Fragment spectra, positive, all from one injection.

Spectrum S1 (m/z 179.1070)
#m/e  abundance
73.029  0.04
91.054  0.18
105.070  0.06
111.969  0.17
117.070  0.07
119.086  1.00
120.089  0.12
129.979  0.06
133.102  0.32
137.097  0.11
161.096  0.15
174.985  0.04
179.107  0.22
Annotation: Ion formula C11H15O2+; adduct and structure open. tR 2.6 min.
Assigned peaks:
- m/z 179.107 C11H15O2+ precursor
- m/z 161.096 C11H13O+ (loss of H2O)
- m/z 137.097 C9H13O+ (loss of C2H2O)
- m/z 133.102 C10H13+ (loss of CH2O2)
- m/z 119.086 C9H11+ (loss of C2H4O2)
- m/z 117.070 C9H9+ (loss of C2H6O2)
- m/z 105.070 C8H9+ (loss of C3H6O2)
- m/z 91.054 C7H7+ (loss of C4H8O2)
- m/z 73.029 C3H5O2+

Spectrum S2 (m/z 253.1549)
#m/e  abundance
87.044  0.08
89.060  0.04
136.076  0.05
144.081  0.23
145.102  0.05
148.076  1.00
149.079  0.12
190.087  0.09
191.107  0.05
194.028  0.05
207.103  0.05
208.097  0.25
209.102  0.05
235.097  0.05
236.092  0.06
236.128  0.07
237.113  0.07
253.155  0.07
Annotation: Ion C13H21N2O3+, likely [M+NH4]+ of C13H17NO3; structure open. tR 2.7 min.
Assigned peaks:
- m/z 253.155 C13H21N2O3+ precursor
- m/z 236.128 C13H18NO3+ (loss of NH3)
- m/z 208.097 C11H14NO3+ (loss of C2H7N)
- m/z 207.103 C12H15O3+ (loss of CH6N2)
- m/z 191.107 C12H15O2+ (loss of CH6N2O)
- m/z 190.087 C11H12NO2+ (loss of C2H9NO)
- m/z 148.076 C9H10NO+
- m/z 145.102 C11H13+
- m/z 144.081 C10H10N+
- m/z 136.076 C8H10NO+
- m/z 87.044 C4H7O2+

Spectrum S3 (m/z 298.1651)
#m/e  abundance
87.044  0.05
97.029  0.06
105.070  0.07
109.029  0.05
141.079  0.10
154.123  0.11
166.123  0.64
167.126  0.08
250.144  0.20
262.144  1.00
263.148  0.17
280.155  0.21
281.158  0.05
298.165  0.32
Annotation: Ion formula C15H24NO5+; adduct and structure open. tR 2.7 min.
Assigned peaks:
- m/z 298.165 C15H24NO5+ precursor
- m/z 280.155 C15H22NO4+ (loss of H2O)
- m/z 262.144 C15H20NO3+ (loss of 2 H2O)
- m/z 250.144 C14H20NO3+ (loss of CH4O2)
- m/z 166.123 C10H16NO+
- m/z 154.123 C9H16NO+
- m/z 109.029 C6H5O2+
- m/z 105.070 C8H9+
- m/z 97.029 C5H5O2+
- m/z 87.044 C4H7O2+

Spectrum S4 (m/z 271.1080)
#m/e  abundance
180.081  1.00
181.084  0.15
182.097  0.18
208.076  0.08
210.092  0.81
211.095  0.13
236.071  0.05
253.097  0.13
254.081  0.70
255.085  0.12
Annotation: Level 2: 10,11-Dihydro-10,11-dihydroxycarbamazepine | C15H14N2O3 | [M+H]+ | OC1c2ccccc2N(C(N)=O)c2ccccc2C1O. (Organoheterocyclic compounds / Benzazepines). tR 2.9 min.
Assigned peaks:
- m/z 254.081 C15H12NO3+ (loss of NH3)
- m/z 253.097 C15H13N2O2+ (loss of H2O)
- m/z 236.071 C15H10NO2+ (loss of H2O + NH3)
- m/z 210.092 C14H12NO+ (loss of CH3NO2)
- m/z 208.076 C14H10NO+ (loss of CH5NO2)
- m/z 182.097 C13H12N+ (loss of C2H3NO3)
- m/z 180.081 C13H10N+ (loss of C2H5NO3)

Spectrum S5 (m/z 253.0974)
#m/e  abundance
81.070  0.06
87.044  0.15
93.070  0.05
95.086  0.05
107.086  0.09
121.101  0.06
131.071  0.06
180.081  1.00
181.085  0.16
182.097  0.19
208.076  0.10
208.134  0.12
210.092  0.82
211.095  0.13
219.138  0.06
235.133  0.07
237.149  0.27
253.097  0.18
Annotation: Ion C15H13N2O2+, likely [M+H]+ of C15H12N2O2; structure open. tR 2.9 min.
Ranked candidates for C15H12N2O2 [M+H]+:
- 17% Oxcarbazepine, NC(=O)N1c2ccccc2CC(=O)c2ccccc21
- 7% Carbamazepine-10,11-epoxide, NC(=O)N1c2ccccc2C2OC2c2ccccc21
- 3% NC(=O)N1C2=CC3OC3C=C2C=Cc2ccccc21
- 73% none of these
Assigned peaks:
- m/z 253.097 C15H13N2O2+ precursor
- m/z 210.092 C14H12NO+ (loss of HNCO)
- m/z 208.076 C14H10NO+ (loss of CH3NO)
- m/z 182.097 C13H12N+ (loss of C2HNO2)
- m/z 180.081 C13H10N+ (loss of C2H3NO2)
- m/z 93.070 C7H9+
- m/z 87.044 C4H7O2+

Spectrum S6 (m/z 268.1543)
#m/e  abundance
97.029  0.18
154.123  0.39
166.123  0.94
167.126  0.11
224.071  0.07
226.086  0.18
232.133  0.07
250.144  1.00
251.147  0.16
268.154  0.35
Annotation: Ion formula C14H22NO4+; adduct and structure open. tR 2.9 min.
Assigned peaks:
- m/z 268.154 C14H22NO4+ precursor
- m/z 250.144 C14H20NO3+ (loss of H2O)
- m/z 232.133 C14H18NO2+ (loss of 2 H2O)
- m/z 166.123 C10H16NO+
- m/z 154.123 C9H16NO+
- m/z 97.029 C5H5O2+

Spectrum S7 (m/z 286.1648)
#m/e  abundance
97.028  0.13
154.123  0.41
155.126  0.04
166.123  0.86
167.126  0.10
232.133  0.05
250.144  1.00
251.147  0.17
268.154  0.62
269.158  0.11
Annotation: Ion C14H24NO5+, likely [M+H]+ of C14H23NO5; structure open. tR 2.9 min.
Assigned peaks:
- m/z 268.154 C14H22NO4+ (loss of H2O)
- m/z 250.144 C14H20NO3+ (loss of 2 H2O)
- m/z 232.133 C14H18NO2+ (loss of 3 H2O)
- m/z 166.123 C10H16NO+
- m/z 154.123 C9H16NO+
- m/z 97.028 C5H5O2+

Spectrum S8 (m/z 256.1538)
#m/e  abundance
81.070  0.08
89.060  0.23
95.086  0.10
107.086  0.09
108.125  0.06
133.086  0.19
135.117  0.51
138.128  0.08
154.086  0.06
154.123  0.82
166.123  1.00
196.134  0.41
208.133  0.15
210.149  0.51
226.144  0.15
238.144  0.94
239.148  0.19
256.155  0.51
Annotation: Ion C13H22NO4+, likely [M+H]+ of C13H21NO4; structure open. tR 3.0 min.
Assigned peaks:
- m/z 256.155 C13H22NO4+ precursor
- m/z 238.144 C13H20NO3+ (loss of H2O)
- m/z 226.144 C12H20NO3+ (loss of CH2O)
- m/z 210.149 C12H20NO2+ (loss of CH2O2)
- m/z 208.133 C12H18NO2+ (loss of CH4O2)
- m/z 196.134 C11H18NO2+ (loss of C2H4O2)
- m/z 166.123 C10H16NO+ (loss of C3H6O3)
- m/z 154.123 C9H16NO+
- m/z 154.086 C8H12NO2+
- m/z 138.128 C9H16N+
- m/z 135.117 C10H15+
- m/z 133.086 C6H13O3+
- m/z 107.086 C8H11+
- m/z 95.086 C7H11+
- m/z 89.060 C4H9O2+
- m/z 81.070 C6H9+

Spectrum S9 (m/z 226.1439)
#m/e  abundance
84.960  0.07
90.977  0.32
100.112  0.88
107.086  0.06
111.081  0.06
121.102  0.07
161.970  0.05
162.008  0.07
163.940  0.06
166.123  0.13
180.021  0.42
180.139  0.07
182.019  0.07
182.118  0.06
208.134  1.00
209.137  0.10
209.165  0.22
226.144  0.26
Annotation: Ion formula C12H20NO3+; adduct and structure open. tR 3.1 min.
Assigned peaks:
- m/z 226.144 C12H20NO3+ precursor
- m/z 208.134 C12H18NO2+ (loss of H2O)
- m/z 182.118 C10H16NO2+ (loss of C2H4O)
- m/z 180.139 C11H18NO+ (loss of CH2O2)
- m/z 166.123 C10H16NO+ (loss of C2H4O2)
- m/z 121.102 C9H13+
- m/z 111.081 C7H11O+
- m/z 107.086 C8H11+
- m/z 100.112 C6H14N+

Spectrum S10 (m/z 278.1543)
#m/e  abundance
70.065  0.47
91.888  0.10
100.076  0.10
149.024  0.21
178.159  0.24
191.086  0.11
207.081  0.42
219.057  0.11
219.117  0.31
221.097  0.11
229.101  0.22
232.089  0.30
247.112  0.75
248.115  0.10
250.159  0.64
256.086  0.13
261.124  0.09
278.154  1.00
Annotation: Ion C19H20NO+, likely [M+H]+ of C19H19NO; structure open. Likely class: Dibenzocycloheptenes. tR 3.1 min.
Ranked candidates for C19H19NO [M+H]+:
- 10% CNCCC=C1c2ccccc2C=Cc2c(O)cccc21
- 3% CNCCC=C1c2ccccc2C=Cc2ccc(O)cc21 (in silico)
- 87% none of these
Assigned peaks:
- m/z 278.154 C19H20NO+ precursor
- m/z 250.159 C18H20N+ (loss of CO)
- m/z 247.112 C18H15O+ (loss of CH5N)
- m/z 232.089 C17H12O+•
- m/z 229.101 C18H13+ (loss of CH7NO)
- m/z 221.097 C16H13O+ (loss of C3H7N)
- m/z 219.117 C17H15+ (loss of C2H5NO)
- m/z 207.081 C15H11O+ (loss of C4H9N)
- m/z 191.086 C15H11+ (loss of C4H9NO)
- m/z 100.076 C5H10NO+
- m/z 70.065 C4H8N+

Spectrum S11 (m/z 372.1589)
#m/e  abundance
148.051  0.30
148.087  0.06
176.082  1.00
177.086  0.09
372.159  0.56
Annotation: C19H22ClN5O, seen as [M+H]+; assigned to Trazodone, O=c1n(CCCN2CCN(c3cccc(Cl)c3)CC2)nc2ccccn12. tR 3.1 min.
Ranked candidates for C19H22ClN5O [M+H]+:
- 100% Trazodone, O=c1n(CCCN2CCN(c3cccc(Cl)c3)CC2)nc2ccccn12
- 0% none of these
Assigned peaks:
- m/z 372.159 C19H23ClN5O+ precursor
- m/z 176.082 C9H10N3O+ (piece *CCCn1nc2ccccn2c1=O)
- m/z 148.087 C8H10N3+
- m/z 148.051 C7H6N3O+ (piece *Cn1nc2ccccn2c1=O)

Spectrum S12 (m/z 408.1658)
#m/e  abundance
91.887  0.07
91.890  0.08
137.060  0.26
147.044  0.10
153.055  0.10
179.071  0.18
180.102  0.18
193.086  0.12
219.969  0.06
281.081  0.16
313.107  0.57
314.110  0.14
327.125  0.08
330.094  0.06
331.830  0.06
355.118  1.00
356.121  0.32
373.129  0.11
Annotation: Ion C20H26NO8+, likely [M+NH4]+ of C20H22O8; structure open. tR 3.3 min.
Ranked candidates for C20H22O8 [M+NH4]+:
- 15% COc1cc(CCC(=O)O)cc(-c2cc(CCC(=O)O)cc(OC)c2O)c1O
- 85% none of these
Assigned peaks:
- m/z 373.129 C20H21O7+ (loss of H2O + NH3)
- m/z 355.118 C20H19O6+ (loss of 2 H2O + NH3)
- m/z 313.107 C18H17O5+ (loss of C2H9NO3)
- m/z 281.081 C17H13O4+
- m/z 193.086 C11H13O3+
- m/z 180.102 C10H14NO2+
- m/z 179.071 C10H11O3+
- m/z 153.055 C8H9O3+
- m/z 147.044 C9H7O2+
- m/z 137.060 C8H9O2+

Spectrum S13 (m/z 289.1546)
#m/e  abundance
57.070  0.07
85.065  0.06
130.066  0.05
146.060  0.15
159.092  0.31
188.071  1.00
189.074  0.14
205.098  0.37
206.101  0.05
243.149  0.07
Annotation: Neutral formula C16H20N2O3 ([M+H]+); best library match Trp-C5:0, SMILES CCCCC(=O)NC(Cc1c[nH]c2ccccc12)C(=O)O. tR 3.6 min.
Assigned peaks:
- m/z 243.149 C15H19N2O+ (loss of CH2O2)
- m/z 205.098 C11H13N2O2+ (piece *NC(Cc1c[nH]c2ccccc12)C(=O)O)
- m/z 188.071 C11H10NO2+ (piece *C(Cc1c[nH]c2ccccc12)C(=O)O)
- m/z 159.092 C10H11N2+ tryptophan immonium
- m/z 146.060 C9H8NO+
- m/z 130.066 C9H8N+ indolylmethyl (quinolinium)
- m/z 85.065 C5H9O+ (piece *C(=O)CCCC)
- m/z 57.070 C4H9+ (piece *CCCC)

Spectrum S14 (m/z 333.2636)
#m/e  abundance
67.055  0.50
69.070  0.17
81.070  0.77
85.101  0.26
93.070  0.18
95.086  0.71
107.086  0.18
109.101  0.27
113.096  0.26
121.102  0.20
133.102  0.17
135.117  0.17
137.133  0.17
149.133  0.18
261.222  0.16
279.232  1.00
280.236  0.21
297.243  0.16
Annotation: Ion C18H37O5+, likely [M+H]+ of C18H36O5; structure open. Likely class: Fatty Acyls. tR 4.0 min.
Ranked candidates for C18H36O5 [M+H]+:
- 5% CCCCCC(O)C(O)CC(O)CCCCCCCCC(=O)O (in silico)
- 4% 9,10,13-trihydroxystearic acid, CCCCCC(O)CCC(O)C(O)CCCCCCCC(=O)O
- 3% 9,12,13-trihydroxyoctadecanoic acid, CCCCCC(O)C(O)CCC(O)CCCCCCCC(=O)O (in silico)
- 88% none of these
Assigned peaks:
- m/z 297.243 C18H33O3+ (loss of 2 H2O)
- m/z 279.232 C18H31O2+ (loss of 3 H2O)
- m/z 261.222 C18H29O+ (loss of H8O4)
- m/z 149.133 C11H17+
- m/z 137.133 C10H17+
- m/z 135.117 C10H15+
- m/z 133.102 C10H13+
- m/z 121.102 C9H13+
- m/z 113.096 C7H13O+
- m/z 109.101 C8H13+
- m/z 107.086 C8H11+
- m/z 95.086 C7H11+
- m/z 93.070 C7H9+
- m/z 85.101 C6H13+
- m/z 81.070 C6H9+
- m/z 69.070 C5H9+
- m/z 67.055 C5H7+

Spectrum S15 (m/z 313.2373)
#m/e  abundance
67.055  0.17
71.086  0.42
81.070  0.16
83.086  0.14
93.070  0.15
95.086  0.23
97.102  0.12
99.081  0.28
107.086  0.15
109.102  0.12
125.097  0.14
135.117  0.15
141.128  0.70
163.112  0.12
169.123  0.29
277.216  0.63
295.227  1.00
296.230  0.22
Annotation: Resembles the [M+H]+ spectrum of FA 18:2;O (m/z 297.2424); the precursor differs by +O. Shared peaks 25, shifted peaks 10. Ion C18H33O4+, neutral C18H32O4. The link is tentative. tR 4.2 min.
Assigned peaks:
- m/z 295.227 C18H31O3+ (loss of H2O)
- m/z 277.216 C18H29O2+ (loss of 2 H2O)
- m/z 169.123 C10H17O2+
- m/z 163.112 C11H15O+
- m/z 135.117 C10H15+
- m/z 125.097 C8H13O+
- m/z 109.102 C8H13+
- m/z 107.086 C8H11+
- m/z 99.081 C6H11O+
- m/z 97.102 C7H13+
- m/z 95.086 C7H11+
- m/z 93.070 C7H9+
- m/z 83.086 C6H11+
- m/z 81.070 C6H9+
- m/z 71.086 C5H11+
- m/z 67.055 C5H7+

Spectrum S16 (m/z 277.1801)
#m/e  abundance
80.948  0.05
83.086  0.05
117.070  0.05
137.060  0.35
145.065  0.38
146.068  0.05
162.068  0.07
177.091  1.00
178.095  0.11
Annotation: C17H26O4, seen as [M+H-H2O]+. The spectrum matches 6-Gingerol, CCCCCC(O)CC(=O)CCc1ccc(O)c(OC)c1 (MSI level 2). A positional isomer or stereoisomer could give the same spectrum. Class: Benzenoids / Phenols. tR 4.4 min.
Assigned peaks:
- m/z 177.091 C11H13O2+
- m/z 145.065 C10H9O+
- m/z 137.060 C8H9O2+
- m/z 117.070 C9H9+
- m/z 83.086 C6H11+

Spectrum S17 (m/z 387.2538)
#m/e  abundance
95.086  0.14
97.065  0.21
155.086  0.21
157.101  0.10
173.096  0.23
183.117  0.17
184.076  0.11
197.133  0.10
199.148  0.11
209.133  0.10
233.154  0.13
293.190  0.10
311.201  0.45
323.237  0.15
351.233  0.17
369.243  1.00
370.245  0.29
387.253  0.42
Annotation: Ion formula C24H35O4+; adduct and structure open. tR 4.4 min.
Assigned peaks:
- m/z 387.253 C24H35O4+ precursor
- m/z 369.243 C24H33O3+ (loss of H2O)
- m/z 351.233 C24H31O2+ (loss of 2 H2O)
- m/z 323.237 C23H31O+ (loss of CH2O2 + H2O)
- m/z 311.201 C21H27O2+ (loss of C3H8O2)
- m/z 293.190 C21H25O+ (loss of C3H10O3)
- m/z 233.154 C15H21O2+
- m/z 209.133 C16H17+
- m/z 199.148 C15H19+
- m/z 197.133 C15H17+
- m/z 183.117 C14H15+
- m/z 173.096 C12H13O+
- m/z 157.101 C12H13+
- m/z 155.086 C12H11+
- m/z 97.065 C6H9O+
- m/z 95.086 C7H11+

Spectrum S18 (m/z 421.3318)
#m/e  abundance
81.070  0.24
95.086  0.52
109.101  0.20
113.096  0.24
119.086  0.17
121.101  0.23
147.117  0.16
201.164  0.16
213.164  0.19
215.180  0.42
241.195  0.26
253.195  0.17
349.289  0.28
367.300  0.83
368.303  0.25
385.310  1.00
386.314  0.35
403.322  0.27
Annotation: Ion formula C26H45O4+; adduct and structure open. Likely class: Steroids and steroid derivatives. tR 4.5 min.
Assigned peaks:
- m/z 403.322 C26H43O3+ (loss of H2O)
- m/z 385.310 C26H41O2+ (loss of 2 H2O)
- m/z 367.300 C26H39O+ (loss of 3 H2O)
- m/z 349.289 C26H37+ (loss of H8O4)
- m/z 215.180 C16H23+
- m/z 213.164 C16H21+
- m/z 201.164 C15H21+
- m/z 147.117 C11H15+
- m/z 121.101 C9H13+
- m/z 119.086 C9H11+
- m/z 113.096 C7H13O+
- m/z 109.101 C8H13+
- m/z 95.086 C7H11+
- m/z 81.070 C6H9+

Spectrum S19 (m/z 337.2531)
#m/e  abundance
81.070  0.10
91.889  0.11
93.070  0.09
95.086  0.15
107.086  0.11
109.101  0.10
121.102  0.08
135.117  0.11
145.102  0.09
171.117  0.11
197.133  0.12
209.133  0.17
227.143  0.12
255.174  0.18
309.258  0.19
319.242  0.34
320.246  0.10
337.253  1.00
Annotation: Formula only (level 4): ion C24H33O+; adduct uncertain. tR 4.7 min.
Assigned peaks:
- m/z 337.253 C24H33O+ precursor
- m/z 319.242 C24H31+ (loss of H2O)
- m/z 309.258 C23H33+ (loss of CO)
- m/z 255.174 C18H23O+ (loss of C6H10)
- m/z 227.143 C16H19O+
- m/z 209.133 C16H17+
- m/z 197.133 C15H17+
- m/z 171.117 C13H15+
- m/z 145.102 C11H13+
- m/z 135.117 C10H15+
- m/z 121.102 C9H13+
- m/z 109.101 C8H13+
- m/z 107.086 C8H11+
- m/z 95.086 C7H11+
- m/z 93.070 C7H9+
- m/z 81.070 C6H9+

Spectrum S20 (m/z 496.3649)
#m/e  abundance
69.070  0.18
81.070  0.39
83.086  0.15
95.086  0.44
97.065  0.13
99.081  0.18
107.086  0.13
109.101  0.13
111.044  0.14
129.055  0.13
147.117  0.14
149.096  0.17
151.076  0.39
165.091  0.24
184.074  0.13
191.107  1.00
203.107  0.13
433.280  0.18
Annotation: Ion C28H50NO6+, likely [M+NH4]+ of C28H46O6; structure open. tR 4.9 min.
Assigned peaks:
- m/z 203.107 C13H15O2+
- m/z 191.107 C12H15O2+
- m/z 184.074 C9H12O4+•
- m/z 165.091 C10H13O2+
- m/z 151.076 C9H11O2+
- m/z 149.096 C10H13O+
- m/z 147.117 C11H15+
- m/z 129.055 C6H9O3+
- m/z 111.044 C6H7O2+
- m/z 109.101 C8H13+
- m/z 107.086 C8H11+
- m/z 99.081 C6H11O+
- m/z 97.065 C6H9O+
- m/z 95.086 C7H11+
- m/z 83.086 C6H11+
- m/z 81.070 C6H9+
- m/z 69.070 C5H9+

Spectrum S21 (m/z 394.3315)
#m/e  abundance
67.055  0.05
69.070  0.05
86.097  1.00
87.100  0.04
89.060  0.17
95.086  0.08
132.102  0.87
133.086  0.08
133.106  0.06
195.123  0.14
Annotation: Ion C24H44NO3+, likely [M+H]+ of C24H43NO3; structure open. Likely class: Carboxylic acids and derivatives. tR 6.6 min.
Assigned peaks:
- m/z 132.102 C6H14NO2+
- m/z 95.086 C7H11+
- m/z 86.097 C5H12N+
- m/z 69.070 C5H9+
- m/z 67.055 C5H7+

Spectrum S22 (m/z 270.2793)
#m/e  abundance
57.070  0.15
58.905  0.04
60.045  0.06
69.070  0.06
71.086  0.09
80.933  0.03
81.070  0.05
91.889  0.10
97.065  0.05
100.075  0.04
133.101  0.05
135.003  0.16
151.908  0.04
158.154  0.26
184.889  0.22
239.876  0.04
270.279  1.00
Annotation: Ion C17H36NO+, likely [M+H]+ of C17H35NO; structure open. tR 6.7 min.
Ranked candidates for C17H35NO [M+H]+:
- 14% N-octylnonanamide, CCCCCCCCNC(=O)CCCCCCCC
- 12% N,N-bis(2-ethylhexyl)formamide, CCCCC(CC)CN(C=O)CC(CC)CCCC
- 4% N,N-dioctylformamide, CCCCCCCCN(C=O)CCCCCCCC
- 4% 7-methyl-N-octyloctanamide, CCCCCCCCNC(=O)CCCCCC(C)C
- 66% none of these
Assigned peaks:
- m/z 270.279 C17H36NO+ precursor
- m/z 158.154 C9H20NO+
- m/z 100.075 C5H10NO+
- m/z 97.065 C6H9O+
- m/z 81.070 C6H9+
- m/z 71.086 C5H11+
- m/z 69.070 C5H9+
- m/z 60.045 C2H6NO+
- m/z 57.070 C4H9+

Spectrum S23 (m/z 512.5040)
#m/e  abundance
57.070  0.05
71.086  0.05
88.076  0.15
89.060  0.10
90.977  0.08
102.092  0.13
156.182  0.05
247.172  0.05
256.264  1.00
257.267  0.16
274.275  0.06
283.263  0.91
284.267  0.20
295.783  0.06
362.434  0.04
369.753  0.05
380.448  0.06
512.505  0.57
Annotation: Ion formula C32H66NO3+; adduct and structure open. tR 6.9 min.
Assigned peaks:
- m/z 512.505 C32H66NO3+ precursor
- m/z 283.263 C18H35O2+
- m/z 274.275 C16H36NO2+
- m/z 256.264 C16H34NO+
- m/z 102.092 C5H12NO+
- m/z 88.076 C4H10NO+
- m/z 71.086 C5H11+
- m/z 57.070 C4H9+

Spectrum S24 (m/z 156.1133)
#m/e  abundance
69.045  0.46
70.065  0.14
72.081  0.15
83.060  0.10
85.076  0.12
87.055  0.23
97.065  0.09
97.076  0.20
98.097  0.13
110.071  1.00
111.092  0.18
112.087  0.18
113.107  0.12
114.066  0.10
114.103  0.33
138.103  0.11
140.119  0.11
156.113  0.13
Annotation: Ion C7H14N3O+, likely [M+H]+ of C7H13N3O; structure open. tR 7.6 min.
Assigned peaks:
- m/z 156.113 C7H14N3O+ precursor
- m/z 138.103 C7H12N3+ (loss of H2O)
- m/z 114.103 C5H12N3+ (loss of C2H2O)
- m/z 114.066 C4H8N3O+ (loss of C3H6)
- m/z 113.107 C6H13N2+ (loss of HNCO)
- m/z 112.087 C5H10N3+ (loss of C2H4O)
- m/z 111.092 C6H11N2+ (loss of CH3NO)
- m/z 110.071 C5H8N3+ (loss of C2H6O)
- m/z 98.097 C6H12N+ (loss of CH2N2O)
- m/z 97.076 C5H9N2+ (loss of C2H5NO)
- m/z 97.065 C6H9O+ (loss of CH5N3)
- m/z 87.055 C3H7N2O+ (loss of C4H7N)
- m/z 85.076 C4H9N2+ (loss of C3H5NO)
- m/z 83.060 C4H7N2+ (loss of C3H7NO)
- m/z 72.081 C4H10N+ (loss of C3H4N2O)
- m/z 70.065 C4H8N+ (loss of C3H6N2O)
- m/z 69.045 C3H5N2+ (loss of C4H9NO)

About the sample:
Organism: Homo sapiens
MS platform: Q Exactive
Preparation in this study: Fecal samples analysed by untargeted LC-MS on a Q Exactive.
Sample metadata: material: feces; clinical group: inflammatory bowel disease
Dataset: IBD Stool Samples Metabolomics
